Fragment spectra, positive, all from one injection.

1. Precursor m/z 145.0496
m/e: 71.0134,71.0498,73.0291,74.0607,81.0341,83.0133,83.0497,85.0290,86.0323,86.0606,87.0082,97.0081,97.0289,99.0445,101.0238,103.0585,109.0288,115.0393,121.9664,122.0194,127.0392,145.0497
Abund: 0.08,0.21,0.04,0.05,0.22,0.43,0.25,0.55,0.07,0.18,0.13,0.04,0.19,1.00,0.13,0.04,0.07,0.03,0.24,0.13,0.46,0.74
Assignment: Ion formula C6H9O4+; adduct and structure open. Confidence 1.00. Eluted at 2.1 min.
Fragment ions: 71.0134 = C3H3O2+ | 71.0498 = C4H7O+ | 81.0341 = C5H5O+ | 83.0133 = C4H3O2+ | 83.0497 = C5H7O+ | 85.0290 = C4H5O2+ | 87.0082 = C3H3O3+ | 97.0289 = C5H5O2+ | 99.0445 = C5H7O2+ | 101.0238 = C4H5O3+ | 109.0288 = C6H5O2+ | 127.0392 = C6H7O3+ | 145.0497 = C6H9O4+ (precursor)

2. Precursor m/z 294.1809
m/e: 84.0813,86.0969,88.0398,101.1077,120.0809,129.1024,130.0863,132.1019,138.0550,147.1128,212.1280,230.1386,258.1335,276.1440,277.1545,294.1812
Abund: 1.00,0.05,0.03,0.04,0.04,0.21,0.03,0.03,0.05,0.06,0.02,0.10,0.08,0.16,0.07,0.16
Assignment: Ion formula C15H24N3O3+; adduct and structure open. Likely class: Carboxylic acids and derivatives. Confidence 1.00. Eluted at 2.2 min.
Fragment ions: 84.0813 = C5H10N+ | 86.0969 = C5H12N+ | 129.1024 = C6H13N2O+ | 138.0550 = C7H8NO2+ | 147.1128 = C6H15N2O2+ | 277.1545 = C15H21N2O3+ | 294.1812 = C15H24N3O3+ (precursor)

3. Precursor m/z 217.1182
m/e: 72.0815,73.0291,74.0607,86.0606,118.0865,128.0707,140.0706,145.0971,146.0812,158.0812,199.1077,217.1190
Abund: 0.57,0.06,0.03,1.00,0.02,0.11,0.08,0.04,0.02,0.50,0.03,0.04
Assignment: Ion C9H17N2O4+, likely [M+H]+ of C9H16N2O4; structure open. Likely class: Carboxylic acids and derivatives. Confidence 0.87. Eluted at 2.2 min.
Fragment ions: 72.0815 = C4H10N+ | 73.0291 = C3H5O2+ | 86.0606 = C4H8NO+ | 128.0707 = C6H10NO2+ | 140.0706 = C7H10NO2+ | 158.0812 = C7H12NO3+ | 217.1190 = C9H17N2O4+ (precursor)

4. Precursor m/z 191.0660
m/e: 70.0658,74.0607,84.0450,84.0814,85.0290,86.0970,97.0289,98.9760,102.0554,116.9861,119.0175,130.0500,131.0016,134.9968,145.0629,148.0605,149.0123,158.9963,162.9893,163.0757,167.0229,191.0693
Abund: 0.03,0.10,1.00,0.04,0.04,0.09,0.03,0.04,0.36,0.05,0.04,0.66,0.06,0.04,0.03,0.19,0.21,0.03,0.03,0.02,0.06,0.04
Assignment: Ion C6H11N2O5+, likely [M+H]+ of C6H10N2O5; structure open. Likely class: Carboxylic acids and derivatives. Confidence 0.96. Eluted at 2.2 min.
Possible structures for C6H10N2O5 [M+H]+ (probability): N-carbamyl-glutamine, NC(=O)NC(CCC(=O)O)C(=O)O, p=0.42 | 2-amino-5-carbamoyloxy-5-oxopentanoic acid, NC(=O)OC(=O)CCC(N)C(=O)O, p=0.04 | something else, p=0.54
Fragment ions: 74.0607 = C3H8NO+ | 84.0450 = C4H6NO+ | 102.0554 = C4H8NO2+ | 130.0500 = C5H8NO3+ | 148.0605 = C5H10NO4+

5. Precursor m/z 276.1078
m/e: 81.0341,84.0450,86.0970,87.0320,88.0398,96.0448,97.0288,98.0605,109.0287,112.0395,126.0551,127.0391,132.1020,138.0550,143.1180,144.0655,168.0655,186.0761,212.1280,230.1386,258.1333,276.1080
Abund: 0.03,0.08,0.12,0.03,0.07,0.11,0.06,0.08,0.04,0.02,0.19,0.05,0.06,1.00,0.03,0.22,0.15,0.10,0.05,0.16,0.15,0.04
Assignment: Ion formula C11H18NO7+; adduct and structure open. Confidence 0.99. Eluted at 2.2 min.
Fragment ions: 84.0450 = C4H6NO+ | 86.0970 = C5H12N+ | 88.0398 = C3H6NO2+ | 96.0448 = C5H6NO+ | 97.0288 = C5H5O2+ | 98.0605 = C5H8NO+ | 109.0287 = C6H5O2+ | 126.0551 = C6H8NO2+ | 127.0391 = C6H7O3+ | 132.1020 = C6H14NO2+ | 138.0550 = C7H8NO2+ | 144.0655 = C6H10NO3+ | 168.0655 = C8H10NO3+ | 186.0761 = C8H12NO4+ | 276.1080 = C11H18NO7+ (precursor)

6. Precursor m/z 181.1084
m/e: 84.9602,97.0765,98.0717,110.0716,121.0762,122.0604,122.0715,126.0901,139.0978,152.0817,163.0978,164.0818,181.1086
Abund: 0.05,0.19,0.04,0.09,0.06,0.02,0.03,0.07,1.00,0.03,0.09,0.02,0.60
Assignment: Ion formula C8H13N4O+; adduct and structure open. Confidence 1.00. Eluted at 2.3 min.
Fragment ions: 97.0765 = C5H9N2+ | 98.0717 = C4H8N3+ | 110.0716 = C5H8N3+ | 121.0762 = C7H9N2+ | 139.0978 = C6H11N4+ | 163.0978 = C8H11N4+ | 181.1086 = C8H13N4O+ (precursor)

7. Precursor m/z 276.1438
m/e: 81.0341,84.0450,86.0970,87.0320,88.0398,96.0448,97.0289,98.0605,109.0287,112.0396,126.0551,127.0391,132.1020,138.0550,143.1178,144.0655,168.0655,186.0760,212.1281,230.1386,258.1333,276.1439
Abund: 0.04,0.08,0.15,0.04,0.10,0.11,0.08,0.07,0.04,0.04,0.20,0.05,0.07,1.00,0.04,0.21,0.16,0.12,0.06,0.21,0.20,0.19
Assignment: Ion formula C12H22NO6+; adduct and structure open. Likely class: Carboxylic acids and derivatives. Confidence 1.00. Eluted at 2.3 min.
Possible structures for C12H23NO7 [M+H-H2O]+ (probability): CC(C)CC(NC(C=O)C(O)C(O)C(O)CO)C(=O)O, p=0.25 | CC(C)CC(NCC(=O)C(O)C(O)C(O)CO)C(=O)O, p=0.06 | something else, p=0.69
Fragment ions: 84.0450 = C4H6NO+ | 86.0970 = C5H12N+ | 88.0398 = C3H6NO2+ | 96.0448 = C5H6NO+ | 97.0289 = C5H5O2+ | 98.0605 = C5H8NO+ | 126.0551 = C6H8NO2+ | 127.0391 = C6H7O3+ | 132.1020 = C6H14NO2+ | 138.0550 = C7H8NO2+ | 144.0655 = C6H10NO3+ | 186.0760 = C8H12NO4+ | 212.1281 = C11H18NO3+ | 230.1386 = C11H20NO4+ | 258.1333 = C12H20NO5+ | 276.1439 = C12H22NO6+ (precursor)

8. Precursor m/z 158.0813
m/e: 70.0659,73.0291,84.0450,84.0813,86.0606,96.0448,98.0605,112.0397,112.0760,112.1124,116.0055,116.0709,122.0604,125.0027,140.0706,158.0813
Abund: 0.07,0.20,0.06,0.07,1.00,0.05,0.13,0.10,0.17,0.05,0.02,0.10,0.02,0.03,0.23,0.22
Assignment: Ion formula C7H12NO3+; adduct and structure open. Confidence 1.00. Eluted at 2.3 min.
Fragment ions: 70.0659 = C4H8N+ | 73.0291 = C3H5O2+ | 84.0450 = C4H6NO+ | 84.0813 = C5H10N+ | 86.0606 = C4H8NO+ | 96.0448 = C5H6NO+ | 98.0605 = C5H8NO+ | 112.0397 = C5H6NO2+ | 112.0760 = C6H10NO+ | 116.0709 = C5H10NO2+ | 140.0706 = C7H10NO2+ | 158.0813 = C7H12NO3+ (precursor)

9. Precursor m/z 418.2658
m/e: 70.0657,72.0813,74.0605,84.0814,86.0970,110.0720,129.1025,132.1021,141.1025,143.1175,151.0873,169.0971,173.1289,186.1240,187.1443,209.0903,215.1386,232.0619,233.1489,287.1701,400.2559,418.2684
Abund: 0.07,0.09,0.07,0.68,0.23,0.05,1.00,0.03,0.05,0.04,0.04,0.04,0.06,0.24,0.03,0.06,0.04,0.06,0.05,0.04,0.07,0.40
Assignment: Ion C18H36N5O6+, likely [M+H]+ of C18H35N5O6; structure open. Confidence 0.94. Eluted at 2.3 min.
Possible structures for C18H35N5O6 [M+H]+ (probability): CC(C)CC(NC(=O)C(NC(=O)CNC(=O)C(N)CCCCN)C(C)O)C(=O)O (in silico), p=0.07 | CCC(C)C(NC(=O)C(NC(=O)CNC(=O)C(N)CCCCN)C(C)O)C(=O)O (in silico), p=0.03 | something else, p=0.90
Fragment ions: 70.0657 = C4H8N+ | 72.0813 = C4H10N+ | 74.0605 = C3H8NO+ | 84.0814 = C5H10N+ | 86.0970 = C5H12N+ | 110.0720 = C5H8N3+ | 129.1025 = C6H13N2O+ | 141.1025 = C7H13N2O+ | 151.0873 = C8H11N2O+ | 169.0971 = C8H13N2O2+ | 173.1289 = C8H17N2O2+ | 186.1240 = C8H16N3O2+ | 215.1386 = C10H19N2O3+ | 400.2559 = C18H34N5O5+ | 418.2684 = C18H36N5O6+ (precursor)

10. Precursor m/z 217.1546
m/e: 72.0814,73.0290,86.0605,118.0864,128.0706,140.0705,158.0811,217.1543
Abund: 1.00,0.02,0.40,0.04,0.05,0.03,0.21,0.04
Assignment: Ion C10H21N2O3+, likely [M+H]+ of C10H20N2O3; structure open. Likely class: Carboxylic acids and derivatives. Confidence 0.97. Eluted at 2.3 min.
Fragment ions: 72.0814 = C4H10N+ | 86.0605 = C4H8NO+ | 118.0864 = C5H12NO2+ | 128.0706 = C6H10NO2+ | 158.0811 = C7H12NO3+ | 217.1543 = C10H21N2O3+ (precursor)

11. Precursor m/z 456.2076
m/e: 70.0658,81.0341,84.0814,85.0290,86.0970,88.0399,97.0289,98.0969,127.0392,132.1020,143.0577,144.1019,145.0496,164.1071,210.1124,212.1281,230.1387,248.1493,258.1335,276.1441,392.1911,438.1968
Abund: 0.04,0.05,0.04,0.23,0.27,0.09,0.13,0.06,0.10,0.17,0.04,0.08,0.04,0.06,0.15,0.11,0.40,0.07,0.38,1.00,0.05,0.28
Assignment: Ion formula C18H34NO12+; adduct and structure open. Confidence 1.00. Eluted at 2.4 min.
Fragment ions: 70.0658 = C4H8N+ | 81.0341 = C5H5O+ | 84.0814 = C5H10N+ | 85.0290 = C4H5O2+ | 86.0970 = C5H12N+ | 88.0399 = C3H6NO2+ | 97.0289 = C5H5O2+ | 98.0969 = C6H12N+ | 127.0392 = C6H7O3+ | 132.1020 = C6H14NO2+ | 144.1019 = C7H14NO2+ | 145.0496 = C6H9O4+ | 164.1071 = C10H14NO+ | 210.1124 = C11H16NO3+ | 212.1281 = C11H18NO3+ | 230.1387 = C11H20NO4+ | 248.1493 = C11H22NO5+ | 258.1335 = C12H20NO5+ | 276.1441 = C12H22NO6+ | 392.1911 = C17H30NO9+ | 438.1968 = C18H32NO11+

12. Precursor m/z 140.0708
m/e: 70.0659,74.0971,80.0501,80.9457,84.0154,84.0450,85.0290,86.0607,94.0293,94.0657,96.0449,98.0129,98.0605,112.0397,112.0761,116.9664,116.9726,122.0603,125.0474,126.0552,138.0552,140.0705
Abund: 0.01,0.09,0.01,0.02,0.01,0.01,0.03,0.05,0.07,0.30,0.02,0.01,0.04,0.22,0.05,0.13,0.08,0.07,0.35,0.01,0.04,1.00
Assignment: Ion C7H10NO2+, likely [M+H]+ of C7H9NO2; structure open. Confidence 0.76. Eluted at 2.4 min.
Fragment ions: 85.0290 = C4H5O2+ | 86.0607 = C4H8NO+ | 94.0293 = C5H4NO+ | 94.0657 = C6H8N+ | 96.0449 = C5H6NO+ | 98.0605 = C5H8NO+ | 112.0397 = C5H6NO2+ | 112.0761 = C6H10NO+ | 122.0603 = C7H8NO+ | 125.0474 = C6H7NO2+• | 140.0705 = C7H10NO2+ (precursor)

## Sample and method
Run type: blank
Dataset: Streptomyces clavuligerus Lab
Accession: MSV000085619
